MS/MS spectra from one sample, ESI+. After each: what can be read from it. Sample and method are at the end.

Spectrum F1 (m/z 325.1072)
325.1067 (52, C19H17O5+ precursor), 310.0837 (12, C18H14O5+•), 307.0965 (100, C19H15O4+ (H2O lost)), 297.1119 (8, C18H17O4+ (CO lost)), 293.0809 (65, C18H13O4+ (CH4O lost)), 292.0732 (40, C18H12O4+•), 282.0890 (6), 279.0992 (8), 278.0580 (21, C17H10O4+•), 265.0855 (61, C17H13O3+ (C2H4O2 lost)), 264.0775 (12, C17H12O3+•), 261.0552 (6, C17H9O3+ (C2H8O2 lost)), 250.0625 (23, C16H10O3+•), 247.0756 (6, C17H11O2+ (C2H6O3 lost)), 237.0909 (19, C16H13O2+ (C3H4O3 lost)), 234.0657 (8), 233.0602 (31, C16H9O2+ (C3H8O3 lost)), 222.0683 (8), 219.0812 (6, C16H11O+), 215.0347 (5, C12H7O4+), 205.0648 (20, C15H9O+), 201.0542 (48, C12H9O3+), 186.0311 (15, C11H6O3+•), 175.0388 (5, C10H7O3+), 173.0599 (7, C11H9O2+), 149.0594 (6, C9H9O2+), 137.0592 (18, C8H9O2+), 64.9778 (8)
Result: Ion formula C19H17O5+; adduct and structure open. Confidence 1.00. It comes off at 224 s.

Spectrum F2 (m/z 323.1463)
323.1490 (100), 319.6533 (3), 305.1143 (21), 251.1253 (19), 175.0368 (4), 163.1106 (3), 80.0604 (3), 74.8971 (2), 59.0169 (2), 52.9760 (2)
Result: Not annotated. It comes off at 319 s.

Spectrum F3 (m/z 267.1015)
267.1015 (29, C17H15O3+ precursor), 199.0754 (18, C13H11O2+ (C4H4O lost)), 161.0597 (29, C10H9O2+), 137.0597 (6, C8H9O2+), 121.0285 (8, C7H5O2+), 109.0650 (6, C7H9O+), 107.0491 (100, C7H7O+), 81.0700 (6, C6H9+), 79.0544 (3)
Result: Ion formula C17H15O3+; adduct and structure open. Confidence 1.00. It comes off at 271 s.

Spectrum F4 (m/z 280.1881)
280.1877 (100, C14H27NNaO3+ precursor), 136.1203 (3), 128.1149 (6), 127.1115 (7, C8H15O+), 121.1010 (6, C9H13+), 110.1044 (4), 109.1012 (8, C8H13+), 96.0889 (8), 95.0855 (8, C7H11+), 94.0733 (4), 82.0733 (5), 81.0700 (11, C6H9+), 73.9663 (3), 71.0584 (3), 69.0702 (3, C5H9+), 68.0577 (5), 67.0545 (13, C5H7+), 58.0737 (9), 57.0704 (29, C4H9+), 53.9677 (3)
Result: C14H27NNaO3+; most likely C14H27NO3 as [M+Na]+. No structure assigned. Likely class: Fatty Acyls. This ion alone may not settle the call. Confidence 0.92. It comes off at 312 s.

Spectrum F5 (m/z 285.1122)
285.1122 (100, C17H17O4+ precursor), 181.0495 (97, C9H9O4+), 179.0703 (4, C10H11O3+), 173.0599 (4, C11H9O2+), 131.0492 (75, C9H7O+), 103.0542 (12, C8H7+)
Result: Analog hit: Pinocembrin | O=C1CC(c2ccccc2)Oc2cc(O)cc(O)c21 | [M+H]+ | delta +28.0313 | +C2H4. Ion C17H17O4+, neutral C17H16O4. It comes off at 367 s.

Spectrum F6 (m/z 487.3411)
487.3409 (100, C30H47O5+ precursor), 469.3304 (14, C30H45O4+ (H2O lost)), 451.3214 (13, C30H43O3+ (2 H2O lost)), 441.3352 (8, C29H45O3+ (CH2O2 lost)), 433.3099 (12, C30H41O2+ (3 H2O lost)), 383.4456 (6), 363.9543 (7), 328.0010 (6), 261.2156 (6), 233.1547 (7), 189.1627 (8), 175.1483 (13, C13H19+), 135.1168 (7, C10H15+), 133.1010 (16, C10H13+), 119.0856 (7, C9H11+), 95.0853 (8, C7H11+), 92.1082 (8), 67.0550 (5, C5H7+), 60.9841 (5)
Result: Ion formula C30H47O5+; adduct and structure open. Confidence 0.98. It comes off at 337 s.

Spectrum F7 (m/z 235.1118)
235.1120 (14, C17H15O+ precursor), 217.1013 (28, C17H13+ (H2O lost)), 202.0777 (7), 157.0649 (8, C11H9O+ (C6H6 lost)), 129.0699 (4, C10H9+), 105.0335 (48, C7H5O+), 91.0543 (100, C7H7+)
Result: C17H15O+; most likely C17H14O as [M+H]+. No structure assigned. Confidence 0.80. It comes off at 385 s.
Candidates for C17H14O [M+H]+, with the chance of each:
  1,5-diphenylpent-2-en-4-yn-1-ol, OC(C=CC#Cc1ccccc1)c1ccccc1: 0.15
  OC1(c2ccccc2)C=Cc2ccccc2C=C1 (in silico): 0.07
  naphthalen-2-yl(phenyl)methanol, OC(c1ccccc1)c1ccc2ccccc2c1: 0.05
  naphthalen-1-yl(phenyl)methanol, OC(c1ccccc1)c1cccc2ccccc12: 0.05
  none of these: 0.68

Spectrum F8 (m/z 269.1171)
269.1167 (100, C17H17O3+ precursor), 254.0938 (7, C16H14O3+•), 251.1062 (6, C17H15O2+ (H2O lost)), 237.0914 (15, C16H13O2+ (CH4O lost)), 209.0954 (14, C15H13O+ (C2H4O2 lost)), 181.1009 (18, C14H13+ (C3H4O3 lost)), 167.0704 (6, C9H11O3+), 153.0546 (63, C8H9O3+), 129.0700 (17, C10H9+), 117.0699 (31, C9H9+), 115.0542 (21, C9H7+), 105.0698 (21, C8H9+), 91.0544 (31, C7H7+), 60.0168 (5)
Result: Ion formula C17H17O3+; adduct and structure open. Confidence 1.00. It comes off at 409 s.

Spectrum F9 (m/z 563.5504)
387.4276 (6), 282.2791 (100, C18H36NO+), 265.2531 (28, C18H33O+), 247.2422 (21, C18H31+), 165.1634 (8, C12H21+), 163.1487 (11, C12H19+), 149.1325 (13, C11H17+), 139.1115 (6, C9H15O+), 135.1166 (14, C10H15+), 128.1068 (9, C7H14NO+), 125.0957 (8, C8H13O+), 121.1011 (11, C9H13+), 114.0912 (11, C6H12NO+), 111.1166 (17, C8H15+), 111.0802 (8, C7H11O+), 109.1014 (12, C8H13+), 107.0853 (11, C8H11+), 100.0761 (11, C5H10NO+), 97.1012 (26, C7H13+), 97.0647 (8, C6H9O+), 95.0856 (23, C7H11+), 85.1013 (7, C6H13+), 83.0857 (26, C6H11+), 81.0701 (16, C6H9+), 71.0858 (7, C5H11+), 69.0701 (22, C5H9+), 67.0545 (6, C5H7+), 57.0704 (16, C4H9+)
Result: Ion formula C36H71N2O2+; adduct and structure open. Likely class: Fatty Acyls. Confidence 1.00. It comes off at 473 s.

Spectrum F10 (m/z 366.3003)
349.2740 (100, C22H37O3+ (NH3 lost)), 348.2900 (95, C22H38NO2+ (H2O lost)), 331.2631 (11, C22H35O2+ (H2O + NH3 lost)), 210.1106 (9), 180.1750 (8, C12H22N+), 99.0804 (13, C6H11O+), 95.0853 (12, C7H11+), 83.0857 (5, C6H11+), 81.0699 (15, C6H9+), 71.0858 (17, C5H11+)
Result: Ion formula C22H40NO3+; adduct and structure open. Confidence 1.00. It comes off at 403 s.
Candidates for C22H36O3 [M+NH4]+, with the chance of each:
  Anacardic acid, CCCCCCCCCCCCCCCc1cccc(O)c1C(=O)O: 0.30
  12,15-Epoxy-13,14-dimethyleicosa-10,12,14-trienoic acid, CCCCCc1oc(C=CCCCCCCCCC(=O)O)c(C)c1C: 0.03
  none of these: 0.67

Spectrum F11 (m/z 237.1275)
237.1275 (11, C17H17O+ precursor), 117.0699 (100, C9H9+), 105.0335 (34, C7H5O+)
Result: Ion formula C17H17O+; adduct and structure open. Confidence 1.00. It comes off at 391 s.

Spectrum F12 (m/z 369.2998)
351.2896 (100), 333.2796 (78, C22H37O2+ (2 H2O lost)), 315.2681 (13), 217.1437 (11), 183.1745 (12), 149.1324 (12, C11H17+), 141.1272 (14, C9H17O+), 139.1119 (11, C9H15O+), 135.1169 (31, C10H15+), 133.1008 (13, C10H13+), 127.1116 (12, C8H15O+), 123.1167 (14, C9H15+), 121.1011 (38, C9H13+), 119.0854 (11, C9H11+), 109.1014 (26, C8H13+), 107.0856 (21, C8H11+), 105.0699 (10, C8H9+), 97.1012 (11, C7H13+), 95.0855 (57, C7H11+), 93.0699 (32, C7H9+), 83.0856 (15, C6H11+), 81.0701 (59, C6H9+), 79.0544 (21, C6H7+), 71.0857 (22, C5H11+), 69.0702 (23, C5H9+), 67.0546 (30, C5H7+), 57.0703 (53, C4H9+), 55.0547 (11, C4H7+)
Result: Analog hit: FA 20:3;O2 | [M+H]+ | delta +30.0470 | +C2H6. Ion C22H41O4+, neutral C22H40O4. The formula is firmer than the structure. It comes off at 299 s.

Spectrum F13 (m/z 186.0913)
186.0912 (100, C12H12NO+ precursor), 168.0797 (7), 158.0960 (8, C11H12N+ (CO lost)), 143.0726 (5, C10H9N+•), 128.1208 (5), 84.9603 (4), 77.9531 (4), 71.0245 (4), 69.0339 (31, C4H5O+)
Result: C12H12NO+; most likely C12H11NO as [M+H]+. No structure assigned. Confidence 0.94. It comes off at 256 s.
Candidates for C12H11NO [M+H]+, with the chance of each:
  3-(1H-indol-3-yl)but-2-enal, CC(=CC=O)c1c[nH]c2ccccc12: 0.11
  none of these: 0.89

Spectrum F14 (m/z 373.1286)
355.1160 (11), 340.3919 (4), 323.9916 (4), 203.0701 (6, C12H11O3+), 153.0545 (3), 151.0390 (100, C8H7O3+), 137.0600 (15, C8H9O2+), 125.0598 (4, C7H9O2+)
Result: C20H21O7+; most likely C20H20O7 as [M+H]+. No structure assigned. Confidence 0.92. It comes off at 233 s.

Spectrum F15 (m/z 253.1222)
253.1220 (36, C17H17O2+ precursor), 235.1124 (9, C17H15O+ (H2O lost)), 193.1009 (19, C15H13+ (C2H4O2 lost)), 175.0751 (16, C11H11O2+ (C6H6 lost)), 161.0599 (10, C10H9O2+ (C7H8 lost)), 157.0651 (10, C11H9O+ (C6H8O lost)), 133.0647 (78, C9H9O+), 129.0699 (32, C10H9+), 121.0646 (7, C8H9O+), 117.0700 (3), 115.0542 (5, C9H7+), 105.0698 (7, C8H9+), 105.0334 (58, C7H5O+), 91.0542 (100, C7H7+), 55.0182 (5, C3H3O+)
Result: C17H17O2+; most likely C17H16O2 as [M+H]+. No structure assigned. Confidence 0.87. It comes off at 254 s.

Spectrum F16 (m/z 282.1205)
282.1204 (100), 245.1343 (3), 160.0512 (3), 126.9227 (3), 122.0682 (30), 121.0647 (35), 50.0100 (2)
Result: No confident match or formula. It comes off at 331 s.

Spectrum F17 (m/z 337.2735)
337.2756 (92, C21H37O3+ precursor), 319.2628 (100, C21H35O2+ (H2O lost)), 301.2523 (18, C21H33O+ (2 H2O lost)), 235.1694 (18, C15H23O2+), 193.1584 (27, C13H21O+), 163.1124 (21, C11H15O+), 161.1327 (22), 141.1275 (23, C9H17O+), 139.1117 (27, C9H15O+), 135.1165 (24, C10H15+), 127.1117 (26, C8H15O+), 125.0960 (41, C8H13O+), 121.1013 (57, C9H13+), 119.0853 (28, C9H11+), 109.1011 (51, C8H13+), 107.0856 (35, C8H11+), 105.0699 (26, C8H9+), 97.1011 (48, C7H13+), 95.0856 (75, C7H11+), 93.0699 (59, C7H9+), 83.0856 (31, C6H11+), 81.0699 (96, C6H9+), 79.0544 (29, C6H7+), 71.0858 (28, C5H11+), 69.0702 (45, C5H9+), 67.0546 (59, C5H7+), 57.0704 (73, C4H9+), 55.0547 (32, C4H7+)
Result: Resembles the [M+H-2H2O]+ spectrum of 8-hydroxy-8-(3-octyloxiran-2-yl)octanoic acid (CCCCCCCCC1OC1C(O)CCCCCCC(=O)O, m/z 279.2319); the precursor differs by +C3H6O. That gives C21H37O3+. The scaffold is a hypothesis. It comes off at 283 s.

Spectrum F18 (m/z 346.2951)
346.2962 (14, C19H40NO4+ precursor), 328.2847 (100, C19H38NO3+ (H2O lost)), 310.2746 (17, C19H36NO2+ (2 H2O lost)), 294.9057 (6), 277.7065 (5), 209.9407 (6), 204.0381 (6), 197.9817 (7), 163.9064 (7), 102.0549 (10, C4H8NO2+), 92.0706 (77, C3H10NO2+), 74.0603 (36, C3H8NO+)
Result: C19H40NO4+; most likely C19H39NO4 as [M+H]+. No structure assigned. Confidence 0.97. It comes off at 388 s.
Candidates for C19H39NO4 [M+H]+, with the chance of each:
  CCCCCCCCCCCCCCC(O)C(=O)NC(CO)CO (in silico): 0.14
  none of these: 0.86

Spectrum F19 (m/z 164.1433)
164.1433 (100, C11H18N+ precursor), 136.1120 (25, C9H14N+ (C2H4 lost)), 135.1041 (91, C9H13N+•), 120.0809 (18, C8H10N+ (C3H8 lost)), 106.0365 (4)
Result: C11H18N+; most likely C11H17N as [M+H]+. No structure assigned. Likely class: Benzene and substituted derivatives. Confidence 0.96. It comes off at 145 s.
Candidates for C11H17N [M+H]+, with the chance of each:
  N,N-diethyl-3-methylaniline, CCN(CC)c1cccc(C)c1: 0.48
  N,N-diethyl-4-methylaniline, CCN(CC)c1ccc(C)cc1: 0.04
  none of these: 0.48

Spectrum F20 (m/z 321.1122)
321.1126 (100, C20H17O4+ precursor), 306.0887 (33, C19H14O4+•), 290.0933 (14, C19H14O3+•), 289.0859 (54, C19H13O3+ (CH4O lost)), 285.1677 (6), 278.0927 (13), 261.0905 (44, C18H13O2+ (C2H4O2 lost)), 257.0612 (9), 127.0310 (6), 67.9131 (5)
Result: Ion formula C20H17O4+; adduct and structure open. Confidence 1.00. It comes off at 239 s.

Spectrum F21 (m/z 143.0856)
143.0856 (100, C11H11+ precursor), 141.0695 (3), 128.0620 (74, C10H8+•), 120.0235 (3), 115.0544 (9, C9H7+ (C2H4 lost)), 91.0542 (2), 88.0232 (9), 79.0181 (20), 70.0128 (4)
Result: Ion formula C11H11+; adduct and structure open. Confidence 0.99. It comes off at 365 s.

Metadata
Source given for the study: environmental samples
Instrument: Q Exactive
Preparation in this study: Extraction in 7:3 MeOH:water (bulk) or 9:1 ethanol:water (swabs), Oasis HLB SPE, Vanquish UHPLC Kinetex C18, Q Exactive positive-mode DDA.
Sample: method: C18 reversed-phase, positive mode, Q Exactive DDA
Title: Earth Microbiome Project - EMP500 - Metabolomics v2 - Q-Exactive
